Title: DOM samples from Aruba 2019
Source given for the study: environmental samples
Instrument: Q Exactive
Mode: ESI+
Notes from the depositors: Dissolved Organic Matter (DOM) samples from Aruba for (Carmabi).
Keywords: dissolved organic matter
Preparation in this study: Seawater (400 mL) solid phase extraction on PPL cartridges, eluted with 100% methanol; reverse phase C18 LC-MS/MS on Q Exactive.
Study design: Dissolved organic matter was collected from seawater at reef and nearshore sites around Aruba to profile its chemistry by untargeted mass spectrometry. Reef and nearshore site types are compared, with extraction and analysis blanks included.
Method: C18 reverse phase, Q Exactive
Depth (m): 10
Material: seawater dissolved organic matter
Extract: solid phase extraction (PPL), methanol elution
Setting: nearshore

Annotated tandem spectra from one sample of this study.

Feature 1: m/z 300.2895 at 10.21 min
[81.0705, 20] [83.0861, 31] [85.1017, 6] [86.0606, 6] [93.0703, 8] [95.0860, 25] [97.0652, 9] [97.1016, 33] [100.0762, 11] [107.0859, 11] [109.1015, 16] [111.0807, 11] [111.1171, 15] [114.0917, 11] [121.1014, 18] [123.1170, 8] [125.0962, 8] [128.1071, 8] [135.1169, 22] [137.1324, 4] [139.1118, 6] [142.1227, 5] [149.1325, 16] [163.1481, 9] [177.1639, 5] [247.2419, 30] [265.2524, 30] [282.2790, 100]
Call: Ion formula C18H38NO2+; adduct and structure open. Confidence 1.00.
Peaks:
m/z 81.0705 C6H9+
m/z 83.0861 C6H11+
m/z 85.1017 C6H13+
m/z 86.0606 C4H8NO+
m/z 93.0703 C7H9+
m/z 95.0860 C7H11+
m/z 97.0652 C6H9O+
m/z 97.1016 C7H13+
m/z 100.0762 C5H10NO+
m/z 107.0859 C8H11+ (C10H27NO2 lost)
m/z 109.1015 C8H13+ (C10H25NO2 lost)
m/z 111.0807 C7H11O+ (C11H27NO lost)
m/z 111.1171 C8H15+ (C10H23NO2 lost)
m/z 114.0917 C6H12NO+ (C12H26O lost)
m/z 121.1014 C9H13+ (C9H25NO2 lost)
m/z 123.1170 C9H15+ (C9H23NO2 lost)
m/z 125.0962 C8H13O+ (C10H25NO lost)
m/z 128.1071 C7H14NO+ (C11H24O lost)
m/z 135.1169 C10H15+ (C8H23NO2 lost)
m/z 137.1324 C10H17+ (C8H21NO2 lost)
m/z 139.1118 C9H15O+ (C9H23NO lost)
m/z 142.1227 C8H16NO+ (C10H22O lost)
m/z 149.1325 C11H17+ (C7H21NO2 lost)
m/z 163.1481 C12H19+ (C6H19NO2 lost)
m/z 247.2419 C18H31+ (2 H2O + NH3 lost)
m/z 265.2524 C18H33O+ (H2O + NH3 lost)
m/z 282.2790 C18H36NO+ (H2O lost)

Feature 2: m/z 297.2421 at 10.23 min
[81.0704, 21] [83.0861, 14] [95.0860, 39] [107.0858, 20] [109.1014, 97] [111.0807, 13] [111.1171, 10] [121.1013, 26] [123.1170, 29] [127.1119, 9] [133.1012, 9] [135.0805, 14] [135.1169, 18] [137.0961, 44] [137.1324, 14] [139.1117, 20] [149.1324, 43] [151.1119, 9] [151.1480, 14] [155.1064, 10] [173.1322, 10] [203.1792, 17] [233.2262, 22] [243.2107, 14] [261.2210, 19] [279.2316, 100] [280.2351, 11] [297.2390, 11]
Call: C18H33O3+; most likely C18H32O3 as [M+H]+. No structure assigned. Confidence 0.76.
Peaks:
m/z 81.0704 C6H9+
m/z 83.0861 C6H11+
m/z 95.0860 C7H11+
m/z 107.0858 C8H11+ (C10H22O3 lost)
m/z 109.1014 C8H13+ (C10H20O3 lost)
m/z 111.0807 C7H11O+ (C11H22O2 lost)
m/z 111.1171 C8H15+ (C10H18O3 lost)
m/z 121.1013 C9H13+ (C9H20O3 lost)
m/z 123.1170 C9H15+ (C9H18O3 lost)
m/z 127.1119 C8H15O+ (C10H18O2 lost)
m/z 133.1012 C10H13+ (C8H20O3 lost)
m/z 135.0805 C9H11O+ (C9H22O2 lost)
m/z 135.1169 C10H15+ (C8H18O3 lost)
m/z 137.0961 C9H13O+ (C9H20O2 lost)
m/z 137.1324 C10H17+ (C8H16O3 lost)
m/z 139.1117 C9H15O+ (C9H18O2 lost)
m/z 149.1324 C11H17+ (C7H16O3 lost)
m/z 151.1119 C10H15O+ (C8H18O2 lost)
m/z 151.1480 C11H19+ (C7H14O3 lost)
m/z 155.1064 C9H15O2+ (C9H18O lost)
m/z 203.1792 C15H23+ (C3H10O3 lost)
m/z 233.2262 C17H29+ (CH2O2 + H2O lost)
m/z 243.2107 C18H27+ (3 H2O lost)
m/z 261.2210 C18H29O+ (2 H2O lost)
m/z 279.2316 C18H31O2+ (H2O lost)

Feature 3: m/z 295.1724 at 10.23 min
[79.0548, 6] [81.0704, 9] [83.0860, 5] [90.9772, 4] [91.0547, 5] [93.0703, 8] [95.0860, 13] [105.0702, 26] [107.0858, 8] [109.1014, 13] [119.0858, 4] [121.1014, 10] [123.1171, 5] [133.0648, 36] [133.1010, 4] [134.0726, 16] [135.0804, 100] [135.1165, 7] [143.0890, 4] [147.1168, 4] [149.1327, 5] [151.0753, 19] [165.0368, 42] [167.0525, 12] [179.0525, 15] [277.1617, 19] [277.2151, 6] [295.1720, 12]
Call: Ion formula probably C17H27O2S+. Confidence 0.79.
Peaks:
m/z 79.0548 C6H7+
m/z 81.0704 C6H9+
m/z 83.0860 C6H11+
m/z 91.0547 C7H7+
m/z 93.0703 C7H9+
m/z 95.0860 C7H11+
m/z 105.0702 C8H9+ (C9H18O2S lost)
m/z 107.0858 C8H11+ (C9H16O2S lost)
m/z 109.1014 C8H13+ (C9H14O2S lost)
m/z 119.0858 C9H11+ (C8H16O2S lost)
m/z 121.1014 C9H13+ (C8H14O2S lost)
m/z 123.1171 C9H15+ (C8H12O2S lost)
m/z 133.0648 C9H9O+ (C8H18OS lost)
m/z 133.1010 C10H13+ (C7H14O2S lost)
m/z 134.0726 C9H10O+•
m/z 135.0804 C9H11O+ (C8H16OS lost)
m/z 135.1165 C10H15+ (C7H12O2S lost)
m/z 149.1327 C11H17+ (C6H10O2S lost)
m/z 151.0753 C9H11O2+ (C8H16S lost)
m/z 165.0368 C9H9OS+ (C8H18O lost)
m/z 167.0525 C9H11OS+ (C8H16O lost)
m/z 179.0525 C10H11OS+ (C7H16O lost)
m/z 277.1617 C17H25OS+ (H2O lost)
m/z 295.1720 C17H27O2S+ (precursor)

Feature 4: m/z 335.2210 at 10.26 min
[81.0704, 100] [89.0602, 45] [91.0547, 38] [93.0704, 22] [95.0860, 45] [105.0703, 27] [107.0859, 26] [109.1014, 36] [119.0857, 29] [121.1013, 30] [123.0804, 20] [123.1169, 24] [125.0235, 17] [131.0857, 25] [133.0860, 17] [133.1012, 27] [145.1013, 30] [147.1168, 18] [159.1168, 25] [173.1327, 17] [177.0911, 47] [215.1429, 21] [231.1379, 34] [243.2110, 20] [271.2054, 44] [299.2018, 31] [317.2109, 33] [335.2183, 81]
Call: No confident match or formula.

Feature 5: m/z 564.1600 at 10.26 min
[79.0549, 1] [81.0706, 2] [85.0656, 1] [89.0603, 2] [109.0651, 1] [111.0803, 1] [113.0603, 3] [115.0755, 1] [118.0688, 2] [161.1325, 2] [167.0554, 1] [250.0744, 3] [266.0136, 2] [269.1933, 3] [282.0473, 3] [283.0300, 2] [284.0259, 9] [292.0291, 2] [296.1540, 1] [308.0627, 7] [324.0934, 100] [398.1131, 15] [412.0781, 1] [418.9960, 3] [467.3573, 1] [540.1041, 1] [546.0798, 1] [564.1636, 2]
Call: Unknown.

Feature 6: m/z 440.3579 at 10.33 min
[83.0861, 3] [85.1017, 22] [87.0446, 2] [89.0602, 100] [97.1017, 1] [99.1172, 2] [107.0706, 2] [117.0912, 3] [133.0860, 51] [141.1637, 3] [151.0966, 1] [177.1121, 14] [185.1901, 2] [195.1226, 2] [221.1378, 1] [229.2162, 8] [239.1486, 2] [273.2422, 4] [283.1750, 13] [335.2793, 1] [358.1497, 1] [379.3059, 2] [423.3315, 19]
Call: C22H50NO7+; most likely C22H46O7 as [M+NH4]+. No structure assigned. Likely class: Organooxygen compounds. Confidence 1.00.
Possible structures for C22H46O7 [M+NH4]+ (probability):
CCCCCCCCCCOCCOCCOCCOCCOCCOCCO (0.45)
CC(C)CCCCCCCOCCOCCOCCOCCOCCOCCO (0.06)
something else (0.49)
Peaks:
m/z 85.1017 C6H13+
m/z 89.0602 C4H9O2+
m/z 133.0860 C6H13O3+
m/z 177.1121 C8H17O4+
m/z 229.2162 C14H29O2+
m/z 283.1750 C12H27O7+ (C10H23N lost)
m/z 423.3315 C22H47O7+ (NH3 lost)

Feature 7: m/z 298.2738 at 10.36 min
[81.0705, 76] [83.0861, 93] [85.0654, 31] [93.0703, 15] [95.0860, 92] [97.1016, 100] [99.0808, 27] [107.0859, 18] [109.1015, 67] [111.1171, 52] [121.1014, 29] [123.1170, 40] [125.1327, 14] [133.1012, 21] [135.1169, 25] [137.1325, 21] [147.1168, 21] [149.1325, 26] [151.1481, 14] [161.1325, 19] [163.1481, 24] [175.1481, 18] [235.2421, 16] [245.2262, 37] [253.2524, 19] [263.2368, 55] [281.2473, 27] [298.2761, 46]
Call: Ion formula C18H36NO2+; adduct and structure open. Likely class: Fatty Acyls. Confidence 1.00.
Peaks:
m/z 81.0705 C6H9+
m/z 83.0861 C6H11+
m/z 85.0654 C5H9O+
m/z 93.0703 C7H9+
m/z 95.0860 C7H11+
m/z 97.1016 C7H13+
m/z 99.0808 C6H11O+ (C12H25NO lost)
m/z 107.0859 C8H11+ (C10H25NO2 lost)
m/z 109.1015 C8H13+ (C10H23NO2 lost)
m/z 111.1171 C8H15+ (C10H21NO2 lost)
m/z 121.1014 C9H13+ (C9H23NO2 lost)
m/z 123.1170 C9H15+ (C9H21NO2 lost)
m/z 125.1327 C9H17+ (C9H19NO2 lost)
m/z 133.1012 C10H13+ (C8H23NO2 lost)
m/z 135.1169 C10H15+ (C8H21NO2 lost)
m/z 137.1325 C10H17+ (C8H19NO2 lost)
m/z 147.1168 C11H15+ (C7H21NO2 lost)
m/z 149.1325 C11H17+ (C7H19NO2 lost)
m/z 151.1481 C11H19+ (C7H17NO2 lost)
m/z 161.1325 C12H17+ (C6H19NO2 lost)
m/z 163.1481 C12H19+ (C6H17NO2 lost)
m/z 235.2421 C17H31+ (CH5NO2 lost)
m/z 245.2262 C18H29+ (2 H2O + NH3 lost)
m/z 253.2524 C17H33O+ (CH3NO lost)
m/z 263.2368 C18H31O+ (H2O + NH3 lost)
m/z 281.2473 C18H33O2+ (NH3 lost)
m/z 298.2761 C18H36NO2+ (precursor)

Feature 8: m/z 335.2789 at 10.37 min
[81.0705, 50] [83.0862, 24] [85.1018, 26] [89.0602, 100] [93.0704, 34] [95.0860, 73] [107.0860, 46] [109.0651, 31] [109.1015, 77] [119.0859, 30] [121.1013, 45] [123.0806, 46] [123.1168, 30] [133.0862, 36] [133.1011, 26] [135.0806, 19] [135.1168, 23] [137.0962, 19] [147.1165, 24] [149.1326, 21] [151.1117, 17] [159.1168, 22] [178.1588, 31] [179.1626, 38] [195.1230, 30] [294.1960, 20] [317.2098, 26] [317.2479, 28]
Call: C18H39O5+; most likely C18H38O5 as [M+H]+. No structure assigned. Likely class: Organooxygen compounds. Confidence 0.94.
Possible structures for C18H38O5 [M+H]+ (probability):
2-[2-[2-(2-decoxyethoxy)ethoxy]ethoxy]ethanol, CCCCCCCCCCOCCOCCOCCOCCO (0.28)
something else (0.72)
Peaks:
m/z 81.0705 C6H9+
m/z 83.0862 C6H11+
m/z 85.1018 C6H13+
m/z 93.0704 C7H9+
m/z 95.0860 C7H11+
m/z 107.0860 C8H11+
m/z 109.0651 C7H9O+
m/z 109.1015 C8H13+
m/z 119.0859 C9H11+
m/z 121.1013 C9H13+
m/z 123.0806 C8H11O+
m/z 123.1168 C9H15+
m/z 133.1011 C10H13+
m/z 135.0806 C9H11O+
m/z 135.1168 C10H15+
m/z 137.0962 C9H13O+ (C9H26O4 lost)
m/z 147.1165 C11H15+ (C7H24O5 lost)
m/z 149.1326 C11H17+ (C7H22O5 lost)
m/z 151.1117 C10H15O+ (C8H24O4 lost)
m/z 159.1168 C12H15+ (C6H24O5 lost)
m/z 195.1230 C8H19O5+ (C10H20 lost)

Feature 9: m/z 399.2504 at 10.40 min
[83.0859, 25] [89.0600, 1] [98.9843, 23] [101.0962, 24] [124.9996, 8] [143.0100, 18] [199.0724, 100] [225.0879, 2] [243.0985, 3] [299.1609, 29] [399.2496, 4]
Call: [M+H]+ of C18H39O7P: Tri(butoxyethyl)phosphate, CCCCOCCOP(=O)(OCCOCCCC)OCCOCCCC. Confidence 0.90.
Possible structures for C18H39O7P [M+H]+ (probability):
Tri(butoxyethyl)phosphate, CCCCOCCOP(=O)(OCCOCCCC)OCCOCCCC (0.90)
something else (0.10)
Peaks:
m/z 83.0859 C6H11+
m/z 98.9843 H4O4P+
m/z 101.0962 C6H13O+
m/z 124.9996 C2H6O4P+
m/z 143.0100 C2H8O5P+
m/z 199.0724 C6H16O5P+
m/z 399.2496 C18H40O7P+ (precursor)

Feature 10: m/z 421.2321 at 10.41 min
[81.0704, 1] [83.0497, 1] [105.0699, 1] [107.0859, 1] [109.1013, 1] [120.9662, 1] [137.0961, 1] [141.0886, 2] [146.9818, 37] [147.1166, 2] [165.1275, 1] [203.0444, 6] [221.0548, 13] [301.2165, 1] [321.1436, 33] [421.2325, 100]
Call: C18H39NaO7P+; most likely C18H39O7P as [M+Na]+. No structure assigned. Likely class: Organic phosphoric acids and derivatives. Confidence 1.00.
Possible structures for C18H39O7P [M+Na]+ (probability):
Tri(butoxyethyl)phosphate, CCCCOCCOP(=O)(OCCOCCCC)OCCOCCCC (0.17)
something else (0.83)
Peaks:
m/z 141.0886 C6H14NaO2+
m/z 146.9818 C2H5NaO4P+
m/z 147.1166 C11H15+
m/z 203.0444 C6H13NaO4P+
m/z 221.0548 C6H15NaO5P+
m/z 321.1436 C12H27NaO6P+ (C6H12O lost)
m/z 421.2325 C18H39NaO7P+ (precursor)

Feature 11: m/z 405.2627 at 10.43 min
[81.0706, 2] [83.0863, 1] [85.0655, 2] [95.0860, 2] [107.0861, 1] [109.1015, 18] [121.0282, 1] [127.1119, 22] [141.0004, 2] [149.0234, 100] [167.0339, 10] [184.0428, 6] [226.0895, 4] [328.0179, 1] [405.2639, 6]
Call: C24H37O5+; most likely C24H36O5 as [M+H]+. No structure assigned. Likely class: Benzene and substituted derivatives. Confidence 0.98.
Possible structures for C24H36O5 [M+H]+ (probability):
2-O-octanoyl 1-O-octyl benzene-1,2-dicarboxylate, CCCCCCCCOC(=O)c1ccccc1C(=O)OC(=O)CCCCCCC (0.07)
CCCCC(CC)COC(=O)c1ccccc1C(=O)OCC(CC)CCC(C)=O (in silico) (0.05)
CCCCCCCCOC(=O)c1ccccc1C(=O)OCCCCCCCC=O (in silico) (0.03)
something else (0.85)
Peaks:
m/z 109.1015 C8H13+
m/z 127.1119 C8H15O+
m/z 149.0234 C8H5O3+
m/z 167.0339 C8H7O4+
m/z 405.2639 C24H37O5+ (precursor)

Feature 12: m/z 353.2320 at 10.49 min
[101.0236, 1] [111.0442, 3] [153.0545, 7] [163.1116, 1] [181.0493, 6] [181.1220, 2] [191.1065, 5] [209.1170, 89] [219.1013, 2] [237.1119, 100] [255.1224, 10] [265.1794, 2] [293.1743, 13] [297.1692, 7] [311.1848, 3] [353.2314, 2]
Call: Ion formula probably C20H33O5+. Confidence 0.83.
Peaks:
m/z 153.0545 C8H9O3+
m/z 181.0493 C9H9O4+ (C11H24O lost)
m/z 191.1065 C12H15O2+ (C8H18O3 lost)
m/z 209.1170 C12H17O3+ (C8H16O2 lost)
m/z 237.1119 C13H17O4+ (C7H16O lost)
m/z 255.1224 C13H19O5+ (C7H14 lost)
m/z 293.1743 C17H25O4+ (C3H8O lost)
m/z 297.1692 C16H25O5+ (C4H8 lost)
m/z 353.2314 C20H33O5+ (precursor)

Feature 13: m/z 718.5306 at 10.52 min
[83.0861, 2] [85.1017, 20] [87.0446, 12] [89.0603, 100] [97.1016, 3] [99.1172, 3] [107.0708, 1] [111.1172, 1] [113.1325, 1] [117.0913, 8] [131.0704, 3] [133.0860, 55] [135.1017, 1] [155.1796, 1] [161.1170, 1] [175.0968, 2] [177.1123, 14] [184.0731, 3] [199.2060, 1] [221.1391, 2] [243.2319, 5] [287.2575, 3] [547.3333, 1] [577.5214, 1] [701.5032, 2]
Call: C35H76NO13+; most likely C35H72O13 as [M+NH4]+. No structure assigned. Confidence 0.97.
Possible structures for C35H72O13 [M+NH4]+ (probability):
CCCCCCCCCCCOCCOCCOCCOCCOCCOCCOCCOCCOCCOCCOCCOCCO (0.48)
something else (0.52)
Peaks:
m/z 85.1017 C6H13+
m/z 87.0446 C4H7O2+
m/z 89.0603 C4H9O2+
m/z 117.0913 C6H13O2+
m/z 133.0860 C6H13O3+
m/z 177.1123 C8H17O4+
m/z 243.2319 C15H31O2+

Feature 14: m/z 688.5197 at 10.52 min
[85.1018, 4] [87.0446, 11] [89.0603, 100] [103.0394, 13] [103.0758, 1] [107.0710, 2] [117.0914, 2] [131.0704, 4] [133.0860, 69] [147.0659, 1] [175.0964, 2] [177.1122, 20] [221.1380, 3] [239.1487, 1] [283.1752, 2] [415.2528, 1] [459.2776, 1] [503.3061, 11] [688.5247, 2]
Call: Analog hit: Polidocanol | CCCCCCCCCCCCOCCOCCOCCOCCOCCOCCOCCOCCOCCO | [M+NH4]+ | delta +88.0524 | +C4H8O2. Formula C34H70O12, [M+NH4]+. The formula is firmer than the structure.
Peaks:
m/z 85.1018 C6H13+
m/z 87.0446 C4H7O2+
m/z 89.0603 C4H9O2+
m/z 107.0710 C4H11O3+
m/z 117.0914 C6H13O2+
m/z 131.0704 C6H11O3+
m/z 133.0860 C6H13O3+
m/z 175.0964 C8H15O4+
m/z 177.1122 C8H17O4+
m/z 221.1380 C10H21O5+
m/z 239.1487 C10H23O6+
m/z 283.1752 C12H27O7+
m/z 503.3061 C22H47O12+ (C12H27N lost)
m/z 688.5247 C34H74NO12+ (precursor)

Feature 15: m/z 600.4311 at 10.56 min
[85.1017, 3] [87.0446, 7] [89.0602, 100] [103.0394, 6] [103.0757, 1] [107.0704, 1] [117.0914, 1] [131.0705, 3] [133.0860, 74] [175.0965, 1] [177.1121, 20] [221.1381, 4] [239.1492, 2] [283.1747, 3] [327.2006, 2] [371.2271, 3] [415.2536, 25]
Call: C29H62NO11+; most likely C29H58O11 as [M+NH4]+. No structure assigned. Confidence 0.97.
Possible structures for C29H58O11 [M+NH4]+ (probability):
CCCCCCCCCCCOCCOCCOCCOCCOCCOCCOCCOCCOCC(=O)O (in silico) (0.15)
CCCCCCCCCCC(=O)OCCOCCOCCOCCOCCOCCOCCOCCOCCO (in silico) (0.04)
something else (0.81)
Peaks:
m/z 87.0446 C4H7O2+
m/z 89.0602 C4H9O2+
m/z 103.0394 C4H7O3+
m/z 133.0860 C6H13O3+
m/z 177.1121 C8H17O4+
m/z 415.2536 C18H39O10+ (C11H23NO lost)

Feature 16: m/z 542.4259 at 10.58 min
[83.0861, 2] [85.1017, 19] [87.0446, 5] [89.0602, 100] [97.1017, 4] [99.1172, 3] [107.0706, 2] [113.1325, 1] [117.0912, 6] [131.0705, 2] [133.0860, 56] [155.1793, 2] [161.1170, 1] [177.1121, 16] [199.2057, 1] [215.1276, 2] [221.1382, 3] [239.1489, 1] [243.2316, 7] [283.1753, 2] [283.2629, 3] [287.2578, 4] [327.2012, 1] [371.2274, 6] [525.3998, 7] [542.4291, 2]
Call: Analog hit: Polidocanol | CCCCCCCCCCCCOCCOCCOCCOCCOCCOCCOCCOCCOCCO | [M+NH4]+ | delta -58.0419 | -C3H6O. That gives C27H56O9 ([M+NH4]+). The scaffold is a hypothesis.
Peaks:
m/z 83.0861 C6H11+
m/z 85.1017 C6H13+
m/z 87.0446 C4H7O2+
m/z 89.0602 C4H9O2+
m/z 97.1017 C7H13+
m/z 99.1172 C7H15+
m/z 107.0706 C4H11O3+
m/z 113.1325 C8H17+
m/z 117.0912 C6H13O2+
m/z 131.0705 C6H11O3+
m/z 133.0860 C6H13O3+
m/z 155.1793 C11H23+
m/z 161.1170 C8H17O3+
m/z 177.1121 C8H17O4+
m/z 199.2057 C13H27O+
m/z 221.1382 C10H21O5+
m/z 239.1489 C10H23O6+
m/z 243.2316 C15H31O2+
m/z 283.1753 C12H27O7+
m/z 327.2012 C14H31O8+
m/z 371.2274 C16H35O9+ (C11H25N lost)
m/z 525.3998 C27H57O9+ (NH3 lost)
m/z 542.4291 C27H60NO9+ (precursor)

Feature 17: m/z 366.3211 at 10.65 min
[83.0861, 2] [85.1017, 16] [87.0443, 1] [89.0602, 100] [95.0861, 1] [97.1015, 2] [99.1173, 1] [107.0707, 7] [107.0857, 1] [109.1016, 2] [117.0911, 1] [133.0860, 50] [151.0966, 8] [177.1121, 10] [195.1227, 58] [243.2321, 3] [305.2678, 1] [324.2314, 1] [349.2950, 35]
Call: C19H44NO5+; most likely C19H40O5 as [M+NH4]+. No structure assigned. Confidence 0.99.
Possible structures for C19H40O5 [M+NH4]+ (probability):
2-[2-[2-(2-undecoxyethoxy)ethoxy]ethoxy]ethanol, CCCCCCCCCCCOCCOCCOCCOCCO (0.49)
something else (0.51)
Peaks:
m/z 85.1017 C6H13+
m/z 107.0707 C4H11O3+
m/z 151.0966 C6H15O4+
m/z 195.1227 C8H19O5+ (C11H25N lost)
m/z 349.2950 C19H41O5+ (NH3 lost)

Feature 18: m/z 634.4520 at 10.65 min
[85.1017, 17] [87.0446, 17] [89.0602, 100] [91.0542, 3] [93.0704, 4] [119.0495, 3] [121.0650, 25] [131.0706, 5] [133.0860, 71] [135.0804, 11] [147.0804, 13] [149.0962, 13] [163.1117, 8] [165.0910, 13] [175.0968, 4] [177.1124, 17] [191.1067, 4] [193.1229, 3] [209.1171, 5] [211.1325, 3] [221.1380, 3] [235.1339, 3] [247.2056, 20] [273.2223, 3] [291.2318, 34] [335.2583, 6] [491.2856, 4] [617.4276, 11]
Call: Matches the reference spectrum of Nonoxynol-9. Formula C33H60O10, ion [M+NH4]+, structure CCCCCCCCCc1ccc(OCCOCCOCCOCCOCCOCCOCCOCCOCCO)cc1. (Phenol ethers).
Peaks:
m/z 85.1017 C6H13+
m/z 87.0446 C4H7O2+
m/z 89.0602 C4H9O2+
m/z 91.0542 C7H7+ benzyl/tropylium
m/z 93.0704 C7H9+
m/z 119.0495 C8H7O+
m/z 121.0650 C8H9O+
m/z 131.0706 C6H11O3+
m/z 133.0860 C6H13O3+
m/z 135.0804 C9H11O+
m/z 147.0804 C10H11O+
m/z 149.0962 C10H13O+
m/z 163.1117 C11H15O+
m/z 165.0910 C10H13O2+
m/z 175.0968 C8H15O4+
m/z 177.1124 C8H17O4+
m/z 191.1067 C12H15O2+
m/z 193.1229 C12H17O2+
m/z 209.1171 C12H17O3+
m/z 211.1325 C12H19O3+
m/z 221.1380 C10H21O5+
m/z 247.2056 C17H27O+
m/z 273.2223 C19H29O+
m/z 291.2318 C19H31O2+
m/z 335.2583 C21H35O3+
m/z 491.2856 C24H43O10+ (C9H21N lost)
m/z 617.4276 C33H61O10+ (NH3 lost)

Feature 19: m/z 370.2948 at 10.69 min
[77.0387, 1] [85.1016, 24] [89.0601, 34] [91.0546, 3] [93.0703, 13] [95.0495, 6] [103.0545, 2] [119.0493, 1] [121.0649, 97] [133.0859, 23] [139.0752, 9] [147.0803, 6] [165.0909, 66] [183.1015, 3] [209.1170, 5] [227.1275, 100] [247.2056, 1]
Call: C21H40NO4+; most likely C21H36O4 as [M+NH4]+. No structure assigned. Likely class: Phenol ethers. Confidence 0.99.
Possible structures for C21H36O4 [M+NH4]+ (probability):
CCCCCCC(C)(C)c1ccc(OCCOCCOCCO)cc1 (0.29)
something else (0.71)
Peaks:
m/z 85.1016 C6H13+
m/z 93.0703 C7H9+
m/z 95.0495 C6H7O+
m/z 121.0649 C8H9O+
m/z 139.0752 C8H11O2+
m/z 147.0803 C10H11O+
m/z 165.0909 C10H13O2+
m/z 227.1275 C12H19O4+ (C9H21N lost)

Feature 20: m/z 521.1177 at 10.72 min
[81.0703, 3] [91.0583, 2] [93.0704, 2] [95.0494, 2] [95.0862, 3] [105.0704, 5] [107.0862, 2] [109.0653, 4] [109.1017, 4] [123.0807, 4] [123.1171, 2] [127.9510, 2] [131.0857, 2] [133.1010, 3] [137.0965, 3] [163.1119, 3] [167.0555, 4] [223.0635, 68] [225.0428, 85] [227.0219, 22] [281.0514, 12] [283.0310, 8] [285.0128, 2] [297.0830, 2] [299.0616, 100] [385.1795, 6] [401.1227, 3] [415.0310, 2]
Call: No confident match or formula.

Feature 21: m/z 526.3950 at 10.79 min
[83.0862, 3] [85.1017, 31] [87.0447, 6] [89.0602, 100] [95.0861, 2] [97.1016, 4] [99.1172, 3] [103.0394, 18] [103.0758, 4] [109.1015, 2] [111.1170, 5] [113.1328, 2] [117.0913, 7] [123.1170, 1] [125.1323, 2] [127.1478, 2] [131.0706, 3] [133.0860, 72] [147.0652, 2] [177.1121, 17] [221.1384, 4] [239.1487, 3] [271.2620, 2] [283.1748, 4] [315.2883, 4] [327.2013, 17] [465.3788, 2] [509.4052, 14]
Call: C26H56NO9+; most likely C26H52O9 as [M+NH4]+. No structure assigned. Confidence 0.96.
Possible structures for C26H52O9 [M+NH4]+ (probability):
CCCCCCCCCCCCOCCOCCOCCOCCOCCOCCOCC(=O)O (0.18)
something else (0.82)
Peaks:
m/z 85.1017 C6H13+
m/z 87.0447 C4H7O2+
m/z 89.0602 C4H9O2+
m/z 103.0394 C4H7O3+
m/z 103.0758 C5H11O2+
m/z 111.1170 C8H15+
m/z 117.0913 C6H13O2+
m/z 133.0860 C6H13O3+
m/z 177.1121 C8H17O4+
m/z 283.1748 C12H27O7+
m/z 327.2013 C14H31O8+ (C12H25NO lost)

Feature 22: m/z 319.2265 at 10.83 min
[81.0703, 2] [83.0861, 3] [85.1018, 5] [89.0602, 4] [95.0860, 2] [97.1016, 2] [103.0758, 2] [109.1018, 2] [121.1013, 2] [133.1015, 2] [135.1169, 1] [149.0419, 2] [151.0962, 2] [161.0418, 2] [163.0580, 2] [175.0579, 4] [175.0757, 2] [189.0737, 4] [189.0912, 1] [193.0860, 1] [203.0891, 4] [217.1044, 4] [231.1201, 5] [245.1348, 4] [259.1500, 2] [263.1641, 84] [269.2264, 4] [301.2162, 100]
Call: C20H31O3+; most likely C20H30O3 as [M+H]+. No structure assigned. Confidence 0.84.
Peaks:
m/z 85.1018 C6H13+
m/z 263.1641 C16H23O3+ (C4H8 lost)
m/z 301.2162 C20H29O2+ (H2O lost)
